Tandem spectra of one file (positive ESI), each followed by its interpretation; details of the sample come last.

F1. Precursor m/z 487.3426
487.3433:99[precursor] 485.3218:58 470.3322:107 469.3312:279[C30H45O4+] 468.3202:35 467.3143:78 453.3276:42 452.3213:251 451.3213:999[C30H43O3+] 433.3114:120[C30H41O2+] 405.3147:44[C29H41O+] 299.2592:61[C18H35O3+] 261.1838:38 247.1701:51[C16H23O2+] 235.1691:52[C15H23O2+] 221.1541:248[C14H21O2+] 217.1583:49[C15H21O+] 203.1424:40 199.1493:53[C15H19+] 175.1474:42[C13H19+] 173.1315:47[C13H17+] 161.1323:44[C12H17+] 159.1172:71[C12H15+] 147.1167:49[C11H15+] 145.1002:70[C11H13+] 133.1008:54[C10H13+] 119.0865:73[C9H11+] 113.0579:34
-> The ion is C30H47O5+. Observed at 398 s.

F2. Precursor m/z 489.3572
487.3199:128 473.3605:101 473.3221:75 472.3475:251 471.3445:999[C30H47O4+] 453.3397:279[C30H45O3+] 451.3221:124 435.3263:225[C30H43O2+] 417.3187:74[C30H41O+] 407.2070:75 325.2539:88[C23H33O+] 235.1708:182[C15H23O2+] 233.1925:106 233.1637:74 219.1719:75 203.1425:106[C14H19O+] 187.1490:138[C14H19+] 177.1606:132 171.1150:83 165.0913:78[C10H13O2+] 161.1344:109 157.1001:93[C12H13+] 145.1026:104 139.1139:101 133.1009:141[C10H13+] 123.1154:82 119.0833:88 113.0618:93
-> The ion is C30H49O5+. Observed at 407 s.

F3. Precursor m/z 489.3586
489.3519:184[precursor] 487.3434:181 487.2923:175 473.3059:91 472.3490:219 471.3455:999[C30H47O4+] 469.3359:147 455.3476:122 455.3076:81 453.3381:187[C30H45O3+] 451.3107:70 442.3383:102 441.3394:113[C29H45O3+] 435.3242:114[C30H43O2+] 395.3366:74 235.1668:122 233.1565:73 225.1679:82 219.1677:70 213.1673:105 172.1192:74 163.1114:78[C11H15O+] 161.1303:82 147.1162:173[C11H15+] 135.1129:101 130.0486:117 121.0978:82 95.0850:69[C7H11+]
-> The ion is C30H49O5+. Observed at 409 s.

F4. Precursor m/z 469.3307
469.3312:999[precursor] 466.3541:82 423.3231:187[C29H43O2+] 373.2353:82[C23H33O4+] 299.2558:165[C18H35O3+] 291.1630:85 261.1871:107[C17H25O2+] 234.1584:113 233.1521:340[C15H21O2+] 219.1389:211[C14H19O2+] 217.1934:88 198.1378:99 192.1842:83 191.1801:261[C14H23+] 189.1636:221[C14H21+] 187.1470:123[C14H19+] 177.1657:86 173.1315:189[C13H17+] 164.1550:74 163.1474:108[C12H19+] 159.1126:74 149.1318:80[C11H17+] 145.0990:73 135.1165:114[C10H15+] 121.0986:114 119.0853:137[C9H11+] 109.1002:99[C8H13+] 95.0854:132[C7H11+]
-> The ion is C30H45O4+. Observed at 413 s.
Candidates for C30H46O5 [M+H-H2O]+, with the chance of each: CC1(C(=O)O)CCC2(C(=O)O)CCC3(C)C(=CCC4C5(C)CCC(O)C(C)(C)C5CCC43C)C2C1 (0.19) | Quinovic acid, CC1CCC2(C(=O)O)CCC3(C(=O)O)C(=CCC4C5(C)CCC(O)C(C)(C)C5CCC43C)C2C1C (0.12) | something else (0.69)

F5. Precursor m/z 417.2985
417.2957:143[precursor] 415.3198:149 400.2891:159 399.2856:756[C21H39N2O5+] 398.3106:66 397.3109:237 381.2708:65 314.2584:50 313.2541:173 312.2543:999[C18H34NO3+] 294.2446:57[C18H32NO2+] 284.2576:113[C17H34NO2+] 282.1472:47 281.1375:68 266.2475:212[C17H32NO+] 237.2231:213[C16H29O+] 173.1346:61 163.0705:282[C5H11N2O4+] 159.1160:51[C12H15+] 149.1305:47 146.0633:48 145.0592:231 135.1149:56 133.0990:50 133.0650:136[C9H9O+] 116.0329:66 106.0505:376[C3H8NO3+] 95.0838:110
-> Likely formula C21H40N2O6 ([M+H]+, ion C21H41N2O6+). Observed at 413 s.
Candidates for C21H40N2O6 [M+H]+, with the chance of each: CCCCCCCCCCCCCC(O)CC(=O)NCC(=O)NC(CO)C(=O)O (in silico) (0.20) | CC(C)CCCCCCCCCCC(O)CC(=O)NCC(=O)NC(CO)C(=O)O (in silico) (0.04) | something else (0.76)

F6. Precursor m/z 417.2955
417.2945:180[precursor] 415.3253:47 401.2881:28 400.2901:105 400.2484:22 399.2868:562[C21H39N2O5+] 397.3088:61 381.2774:45[C21H37N2O4+] 314.2602:23 313.2553:171 312.2534:999[C18H34NO3+] 294.2431:28 284.2578:51[C17H34NO2+] 281.1389:30 267.2518:23 266.2494:93[C17H32NO+] 238.2209:23 237.2202:103[C16H29O+] 163.0714:156[C5H11N2O4+] 145.0604:249[C5H9N2O3+] 133.0641:39 116.0330:22 106.0504:261[C3H8NO3+]
-> Likely formula C21H40N2O6 ([M+H]+, ion C21H41N2O6+). Observed at 415 s.
Candidates for C21H40N2O6 [M+H]+, with the chance of each: CCCCCCCCCCCCCC(O)CC(=O)NCC(=O)NC(CO)C(=O)O (in silico) (0.20) | CC(C)CCCCCCCCCCC(O)CC(=O)NCC(=O)NC(CO)C(=O)O (in silico) (0.04) | something else (0.76)

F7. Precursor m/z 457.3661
457.3665:999[precursor] 440.3607:114 439.3573:465[C30H47O2+] 422.3515:91 421.3478:213[C30H45O+] 263.2010:187[C17H27O2+] 245.1888:89[C17H25O+] 233.1887:108[C16H25O+] 219.1746:165[C15H23O+] 215.1782:88[C16H23+] 207.1752:120[C14H23O+] 203.1798:125[C15H23+] 201.1637:142[C15H21+] 193.1587:140[C13H21O+] 191.1794:92[C14H23+] 189.1630:135[C14H21+] 175.1467:107 163.1471:141[C12H19+] 161.1324:163[C12H17+] 159.1161:89[C12H15+] 149.1326:110[C11H17+] 147.1145:96 135.1169:195[C10H15+] 133.1012:89[C10H13+] 123.1181:90[C9H15+] 109.1004:90[C8H13+] 107.0862:114[C8H11+] 95.0869:160[C7H11+]
-> The ion is C30H49O3+. Observed at 415 s.

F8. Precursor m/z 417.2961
417.2957:279[precursor] 415.3196:83 400.2902:68 399.2852:573[C21H39N2O5+] 397.3061:53 387.2788:51 381.2678:32 313.2585:100 312.2534:999[C18H34NO3+] 312.1921:42 266.2502:90[C17H32NO+] 255.2306:34 255.2091:35 238.2244:47 237.2216:340[C16H29O+] 219.2098:40 173.1339:37 163.0713:163[C5H11N2O4+] 159.1171:59[C12H15+] 149.1299:37 146.0659:32 145.0610:298[C5H9N2O3+] 135.1174:31 133.0656:93[C9H9O+] 116.0348:35 106.0499:307[C3H8NO3+] 97.0637:35 93.0711:34
-> Likely formula C21H40N2O6 ([M+H]+, ion C21H41N2O6+). Likely class: Carboxylic acids and derivatives. Observed at 416 s.
Candidates for C21H40N2O6 [M+H]+, with the chance of each: CCCCCCCCCCCCCC(O)CC(=O)NCC(=O)NC(CO)C(=O)O (in silico) (0.20) | CC(C)CCCCCCCCCCC(O)CC(=O)NCC(=O)NC(CO)C(=O)O (in silico) (0.04) | something else (0.76)

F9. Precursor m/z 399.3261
399.3252:999[precursor] 397.3153:61 381.3175:176[C27H41O+] 363.3021:49[C27H39+] 353.3107:48 291.2337:43[C19H31O2+] 245.1918:101[C17H25O+] 243.2157:44 231.1707:61 219.1727:64[C15H23O+] 205.1598:44[C14H21O+] 189.1629:71[C14H21+] 177.1658:81 175.1452:176 173.1365:55 171.1169:50[C13H15+] 164.1531:44 163.1483:281[C12H19+] 159.1174:88[C12H15+] 149.1295:45 147.1165:84[C11H15+] 145.1036:48 135.1178:195[C10H15+] 109.1009:65[C8H13+] 107.0861:64[C8H11+] 96.0875:48 95.0862:81[C7H11+] 85.0298:49
-> The ion is C27H43O2+. Observed at 419 s.

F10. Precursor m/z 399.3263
399.3267:999[precursor] 382.3204:41 381.3142:186[C27H41O+] 272.2513:52 271.2408:40[C20H31+] 231.1744:53[C16H23O+] 219.1746:77[C15H23O+] 205.1410:39 203.1811:47[C15H23+] 189.1637:52[C14H21+] 187.1477:55[C14H19+] 177.1633:40[C13H21+] 176.1494:38 175.1477:94[C13H19+] 173.1294:45 163.1493:145[C12H19+] 161.1328:110[C12H17+] 159.1176:62[C12H15+] 149.1316:96[C11H17+] 147.1166:45[C11H15+] 137.1313:63[C10H17+] 135.1167:41[C10H15+] 123.1146:47 121.1017:78[C9H13+] 109.1031:48 107.0860:78[C8H11+] 95.0856:58[C7H11+] 85.0299:80
-> The ion is C27H43O2+. Observed at 420 s.

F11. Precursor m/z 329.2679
329.2641:90 312.2578:72 311.2570:133[C19H35O3+] 297.2385:126 280.2355:204 279.2311:999[C18H31O2+] 263.2442:71 261.2232:331[C18H29O+] 243.2114:80[C18H27+] 187.1326:72[C10H19O3+] 173.1376:80 173.1144:106 165.1248:142 163.1522:67 161.1315:68[C12H17+] 137.1350:97 137.0994:75 135.1144:102 133.1021:86[C10H13+] 123.1172:214[C9H15+] 123.0829:91 109.1013:105[C8H13+] 97.0654:80[C6H9O+] 95.0857:184[C7H11+] 85.0619:71 83.0836:67 83.0493:78[C5H7O+] 81.0702:213[C6H9+]
-> The ion is C19H37O4+. Observed at 425 s.

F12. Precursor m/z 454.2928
454.2934:999[precursor] 437.2886:69 436.2830:327[C21H43NO6P+] 393.2395:76[C19H38O6P+] 314.2774:143 313.2739:963[C19H37O3+] 282.2794:88[C18H36NO+] 229.0469:20 216.0638:50 173.0240:23 155.0106:53[C3H8O5P+]
-> LPE 16:0, C21H44NO7P, [M+H]+; lysophosphatidylethanolamine by its class-specific fragments. Observed at 431 s.

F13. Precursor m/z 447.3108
447.3097:999[precursor] 445.3121:68 445.2507:40 444.3302:41 429.2991:94[C27H41O4+] 429.2720:60 427.3604:37 427.3207:43 411.3221:36 333.2357:42 276.2268:35 274.2227:242 273.2206:848[C19H29O+] 256.2126:38 255.2125:300[C19H27+] 201.1632:39[C15H21+] 199.1471:77[C15H19+] 187.1488:57[C14H19+] 173.1335:60[C13H17+] 171.1188:81 162.1347:65 161.1327:503[C12H17+] 159.1166:102[C12H15+] 149.1316:50[C11H17+] 127.0385:70[C6H7O3+] 113.0612:34 99.0440:51[C5H7O2+] 95.0890:48
-> Likely formula C27H42O5 ([M+H]+, ion C27H43O5+). Observed at 434 s.
Candidates for C27H42O5 [M+H]+, with the chance of each: CC1COC2(OC3CC4C5CCC6CC(O)CCC6(C)C5CCC4(C)C3C2C)C(O)C1=O (0.30) | CC1C2C(CC3C4CCC5CC(O)CCC5(C)C4CCC32C)OC12CCC(C(=O)O)CO2 (in silico) (0.04) | something else (0.66)

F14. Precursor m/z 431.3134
431.3119:289[precursor] 429.3380:59 429.2953:59 429.2449:51 425.2234:33 415.3201:42 414.3012:87 413.3024:608[C22H41N2O5+] 395.2870:44 328.2729:41 327.2731:179 326.2699:999[C19H36NO3+] 308.2613:54 308.1511:57 280.2662:109 274.2295:41 273.2249:117 271.2066:39 255.2121:67[C19H27+] 251.2388:53[C17H31O+] 233.2284:44[C17H29+] 187.0661:37 163.0720:206[C5H11N2O4+] 149.1328:40[C11H17+] 145.0602:395[C5H9N2O3+] 121.1043:37 116.0343:76[C4H6NO3+] 106.0498:373[C3H8NO3+]
-> Likely formula C22H42N2O6 ([M+H]+, ion C22H43N2O6+). Likely class: Carboxylic acids and derivatives. Observed at 434 s.
Candidates for C22H42N2O6 [M+H]+, with the chance of each: N-3-hydroxy-13-methyl-hexadecanoyl glycyl-serine, CC(C)CCCCCCCCCCCC(O)CC(=O)NCC(=O)NC(CO)C(=O)O (0.46) | CCCCCCCCCCCCCCC(O)CC(=O)NCC(=O)NC(CO)C(=O)O (in silico) (0.04) | something else (0.50)

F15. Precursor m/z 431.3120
431.3099:277 429.3024:40 415.3278:47 414.3036:160 413.3024:878[C22H41N2O5+] 395.2973:50 327.2760:214 327.2391:45 326.2683:999[C19H36NO3+] 308.2560:58 298.2720:84[C18H36NO2+] 280.2646:175[C18H34NO+] 273.2264:99 251.2434:58 233.2282:68[C17H29+] 211.1462:36 163.0725:240[C5H11N2O4+] 161.1327:46[C12H17+] 149.1319:73[C11H17+] 146.0586:59 145.0608:576[C5H9N2O3+] 143.0509:42 135.1135:50[C5H15N2O2+] 121.1030:53 116.0339:53[C4H6NO3+] 107.0842:42 106.0505:353[C3H8NO3+] 97.1012:40[C7H13+]
-> Likely formula C22H42N2O6 ([M+H]+, ion C22H43N2O6+). Likely class: Carboxylic acids and derivatives. Observed at 435 s.
Candidates for C22H42N2O6 [M+H]+, with the chance of each: N-3-hydroxy-13-methyl-hexadecanoyl glycyl-serine, CC(C)CCCCCCCCCCCC(O)CC(=O)NCC(=O)NC(CO)C(=O)O (0.46) | CCCCCCCCCCCCCCC(O)CC(=O)NCC(=O)NC(CO)C(=O)O (in silico) (0.04) | something else (0.50)

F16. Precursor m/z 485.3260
485.3268:412 468.3202:177 467.3159:999[C30H43O4+] 450.3152:114 449.3057:288[C30H41O3+] 440.3277:68 439.3154:155 422.3094:106 421.3122:316[C29H41O2+] 393.2758:77[C27H37O2+] 339.2297:61[C23H31O2+] 273.1867:59[C18H25O2+] 247.1696:112[C16H23O2+] 233.1530:131[C15H21O2+] 221.1538:154[C14H21O2+] 219.1381:73[C14H19O2+] 201.1646:198[C15H21+] 189.1658:68 189.1270:70[C13H17O+] 187.1486:253[C14H19+] 175.1471:79[C13H19+] 173.1332:63[C13H17+] 171.1195:77 161.1292:63 159.1146:92 145.1015:136[C11H13+] 133.0998:63 119.0867:127[C9H11+]
-> The ion is C30H45O5+. Observed at 436 s.

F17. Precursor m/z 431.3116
431.3174:251 429.3369:32 429.2256:28 415.3170:67 414.3028:164 413.3023:603[C22H41N2O5+] 395.2915:77[C22H39N2O4+] 328.2779:26 327.2725:184 326.2686:999[C19H36NO3+] 308.2673:94 301.2131:28 298.2747:65[C18H36NO2+] 281.2651:33 280.2627:209[C18H34NO+] 251.2356:119[C17H31O+] 233.2255:81[C17H29+] 163.0730:204 161.1346:29 146.0638:30 145.0613:436[C5H9N2O3+] 135.1142:43 123.1156:31 123.0489:32 116.0338:80[C4H6NO3+] 111.1218:28 106.0497:198[C3H8NO3+] 100.0414:55
-> Likely formula C22H42N2O6 ([M+H]+, ion C22H43N2O6+). Likely class: Carboxylic acids and derivatives. Observed at 436 s.
Candidates for C22H42N2O6 [M+H]+, with the chance of each: N-3-hydroxy-13-methyl-hexadecanoyl glycyl-serine, CC(C)CCCCCCCCCCCC(O)CC(=O)NCC(=O)NC(CO)C(=O)O (0.46) | CCCCCCCCCCCCCCC(O)CC(=O)NCC(=O)NC(CO)C(=O)O (in silico) (0.04) | something else (0.50)

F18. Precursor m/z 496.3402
496.3385:999[precursor] 493.3410:21 493.2953:22 478.3272:48[C24H49NO6P+] 478.2867:19 313.2712:49 258.1090:34[C8H21NO6P+] 185.0766:47 184.0729:744[C5H15NO4P+] 125.0018:26 104.1071:174[C5H14NO+] 86.0971:26
-> lysophosphatidylcholine; LPC 16:0; C24H50NO7P; [M+H]+. Observed at 436 s.

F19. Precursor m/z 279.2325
279.2334:999[precursor] 270.1170:48 268.1469:38 264.2187:38 253.1443:58 246.1410:47 244.1017:38 240.0065:41 223.1695:60[C14H23O2+] 217.1894:43 209.1525:61[C13H21O2+] 195.1334:78 173.1264:50 166.1343:37 163.1516:45 153.0903:56[C9H13O2+] 151.1525:73 143.1066:42[C8H15O2+] 137.1315:116[C10H17+] 135.1143:46 133.1010:33[C10H13+] 123.1164:56[C9H15+] 121.0977:55 109.0995:105 105.0445:33 95.0864:390[C7H11+] 93.0716:36 81.0700:384[C6H9+]
-> The ion is C18H31O2+. Observed at 437 s.

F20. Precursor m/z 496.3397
496.3388:999[precursor] 479.3375:17 478.3304:49[C24H49NO6P+] 456.3587:17 455.3518:93 437.3468:17 313.2755:39[C19H37O3+] 258.1125:18 185.0776:35 184.0734:727[C5H15NO4P+] 163.1513:15 124.9992:77[C2H6O4P+] 119.0847:20 104.1076:191[C5H14NO+] 86.0960:44[C5H12N+]
-> Fragments are those of a lysophosphatidylcholine. Mass fits LPC 16:0, C24H50NO7P, as [M+H]+. The spectrum gives chain length, not branching or attachment site. Observed at 437 s.

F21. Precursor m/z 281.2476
281.2479:999[precursor] 264.2408:120 263.2372:446[C18H31O+] 245.2274:225[C18H29+] 199.1686:53[C12H23O2+] 193.1572:56[C13H21O+] 179.1449:49 169.1226:59[C10H17O2+] 165.1239:63 161.1331:58 149.1337:94[C11H17+] 147.1170:90[C11H15+] 139.1454:57 137.1351:72 135.1169:85[C10H15+] 133.1009:106[C10H13+] 125.1327:104[C9H17+] 125.0949:49[C8H13O+] 123.1162:80[C9H15+] 121.1001:88[C9H13+] 119.0865:98[C9H11+] 111.1166:125[C8H15+] 111.0798:46[C7H11O+] 109.0990:84 97.1015:277[C7H13+] 95.0864:151[C7H11+] 83.0853:180[C6H11+] 81.0698:100[C6H9+]
-> The ion is C18H33O2+. Likely class: Fatty Acyls. Observed at 446 s.

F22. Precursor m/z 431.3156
431.3155:999[precursor] 429.2989:34 429.2618:57 414.3072:60 413.3047:442[C27H41O3+] 395.2933:26[C27H39O2+] 355.2614:77[C24H35O2+] 337.2120:27 326.2707:42 273.2197:35[C19H29O+] 272.2102:98 271.2063:609[C19H27O+] 254.1959:28 253.1957:384[C19H25+] 238.1724:35 197.1339:47[C15H17+] 175.1111:43[C12H15O+] 171.1143:37 159.1181:99[C12H15+] 157.1026:101[C12H13+] 147.1157:54[C11H15+] 145.1016:58[C11H13+] 145.0552:26 143.0862:29[C11H11+] 133.1012:46[C10H13+] 131.0859:33[C10H11+] 121.1000:39[C9H13+] 113.0592:30[C6H9O2+]
-> The ion is C27H43O4+. Likely class: Steroids and steroid derivatives. Observed at 446 s.

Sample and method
Source: Mus musculus
Mass spectrometer: maXis
Run details: treatment: Streptococcus with PIC; material: cecum
Data set: CalTech murine model autism study
